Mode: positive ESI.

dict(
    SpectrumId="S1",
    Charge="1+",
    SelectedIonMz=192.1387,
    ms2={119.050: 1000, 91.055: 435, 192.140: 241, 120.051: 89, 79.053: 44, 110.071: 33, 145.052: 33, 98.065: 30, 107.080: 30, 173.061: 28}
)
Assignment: Ion formula C12H18NO+; adduct and structure open. Estimated probability 1.00. Elutes at 3.0 min.
Annotated peaks: 192.140: precursor | 119.050: C8H7O+ (C4H11N lost) | 91.055: C7H7+ | 79.053: C6H7+

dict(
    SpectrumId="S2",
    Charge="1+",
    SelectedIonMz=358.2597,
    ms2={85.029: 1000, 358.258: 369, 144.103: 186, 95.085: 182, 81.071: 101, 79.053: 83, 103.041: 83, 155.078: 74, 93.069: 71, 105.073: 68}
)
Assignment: Level 3: CAR 12:1;O | C19H35NO5 | [M+H]+. Elutes at 2.8 min.
Annotated peaks: 358.258: precursor | 144.103: C7H14NO2+ | 95.085: C7H11+ | 93.069: C7H9+ | 85.029: C4H5O2+ | 81.071: C6H9+ | 79.053: C6H7+

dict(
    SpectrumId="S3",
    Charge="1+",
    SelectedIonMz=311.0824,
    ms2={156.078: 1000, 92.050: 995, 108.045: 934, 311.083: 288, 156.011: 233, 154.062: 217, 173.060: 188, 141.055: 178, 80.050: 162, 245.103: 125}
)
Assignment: [M+H]+ of Sulfadimethoxine (C12H14N4O4S); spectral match. COc1cc(NS(=O)(=O)c2ccc(N)cc2)nc(OC)n1. Elutes at 2.7 min.
Annotated peaks: 311.083: precursor | 245.103: C12H13N4O2+ (H2O2S lost) | 156.078: C6H10N3O2+ | 156.011: C6H6NO2S+ | 154.062: C6H8N3O2+ | 141.055: C7H9O3+ | 108.045: C6H6NO+ | 92.050: C6H6N+ | 80.050: C5H6N+

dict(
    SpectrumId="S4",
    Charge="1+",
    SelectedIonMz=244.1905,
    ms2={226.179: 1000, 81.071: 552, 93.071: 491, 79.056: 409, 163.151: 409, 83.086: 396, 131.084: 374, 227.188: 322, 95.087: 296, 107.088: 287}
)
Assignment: Ion formula C13H26NO3+; adduct and structure open. Estimated probability 0.99. Elutes at 2.8 min.
Structure candidates for C13H25NO3 [M+H]+, most likely first: N-Undecanoylglycine, CCCCCCCCCCC(=O)NCC(=O)O, p=14% | other, p=86%
Annotated peaks: 226.179: C13H24NO2+ (H2O lost) | 131.084: C10H11+ | 95.087: C7H11+ | 93.071: C7H9+ | 83.086: C6H11+ | 81.071: C6H9+

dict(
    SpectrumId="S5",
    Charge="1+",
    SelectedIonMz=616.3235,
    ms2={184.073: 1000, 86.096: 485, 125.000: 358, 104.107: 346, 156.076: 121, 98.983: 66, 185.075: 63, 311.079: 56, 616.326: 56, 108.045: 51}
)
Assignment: Ion formula C30H51NO10P+; adduct and structure open. Estimated probability 0.94. Elutes at 2.7 min.
Structure candidates for C30H50NO10P [M+H]+, most likely first: CCCCCC(O)C=CC1C(=O)C=CC1CC=CCCCC(=O)OC(COC(C)=O)COP(=O)([O-])OCC[N+](C)(C)C, p=7% | CCCCCC(O)C=CC1C(=O)C=CC1CC=CCCCC(=O)OCC(COP(=O)([O-])OCC[N+](C)(C)C)OC(C)=O, p=6% | other, p=87%
Annotated peaks: 616.326: precursor | 184.073: C5H15NO4P+ | 125.000: C2H6O4P+ | 108.045: C6H6NO+ | 104.107: C5H14NO+ | 98.983: H4O4P+ | 86.096: C5H12N+

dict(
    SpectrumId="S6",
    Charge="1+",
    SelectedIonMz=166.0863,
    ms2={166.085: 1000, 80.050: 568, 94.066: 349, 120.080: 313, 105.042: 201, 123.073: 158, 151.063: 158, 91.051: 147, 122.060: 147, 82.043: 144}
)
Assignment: Ion C9H12NO2+, likely [M+H]+ of C9H11NO2; structure open. Estimated probability 0.91. Elutes at 2.8 min.
Structure candidates for C9H11NO2 [M+H]+, most likely first: 3,6-dimethyl-1,3-dihydrofuro[3,4-c]pyridin-7-ol, Cc1ncc2c(c1O)COC2C, p=5% | 5-(3-Pyridyl)-2-hydroxytetrahydrofuran, OC1CCC(c2cccnc2)O1, p=5% | 7-methoxy-6-methyl-1,3-dihydrofuro[3,4-c]pyridine, COc1c(C)ncc2c1COC2 (in silico), p=3% | other, p=87%
Annotated peaks: 166.085: precursor | 122.060: C7H8NO+ (C2H4O lost) | 120.080: C8H10N+ (CH2O2 lost) | 94.066: C6H8N+ (C3H4O2 lost) | 80.050: C5H6N+ (C4H6O2 lost)

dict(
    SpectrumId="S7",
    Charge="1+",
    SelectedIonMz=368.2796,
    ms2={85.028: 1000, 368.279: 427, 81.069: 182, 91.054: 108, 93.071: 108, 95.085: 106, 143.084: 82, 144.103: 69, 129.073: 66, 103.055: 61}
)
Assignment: Ion formula C21H38NO4+; adduct and structure open. Class: Fatty Acyls. Estimated probability 1.00. Elutes at 3.0 min.
Annotated peaks: 368.279: precursor | 144.103: C7H14NO2+ | 143.084: C11H11+ | 103.055: C8H7+ | 95.085: C7H11+ | 93.071: C7H9+ | 91.054: C7H7+ | 85.028: C4H5O2+ | 81.069: C6H9+

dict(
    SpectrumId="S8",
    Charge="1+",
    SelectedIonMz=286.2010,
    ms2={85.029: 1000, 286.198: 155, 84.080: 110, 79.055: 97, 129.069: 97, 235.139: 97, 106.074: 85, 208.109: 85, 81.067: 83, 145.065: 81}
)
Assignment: Ion formula C15H28NO4+; adduct and structure open. Estimated probability 0.95. Elutes at 2.6 min.
Annotated peaks: 145.065: C10H9O+ | 129.069: C10H9+ | 85.029: C4H5O2+ | 84.080: C5H10N+ | 79.055: C6H7+

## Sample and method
Sample origin: Mus musculus
MS platform: maXis
Study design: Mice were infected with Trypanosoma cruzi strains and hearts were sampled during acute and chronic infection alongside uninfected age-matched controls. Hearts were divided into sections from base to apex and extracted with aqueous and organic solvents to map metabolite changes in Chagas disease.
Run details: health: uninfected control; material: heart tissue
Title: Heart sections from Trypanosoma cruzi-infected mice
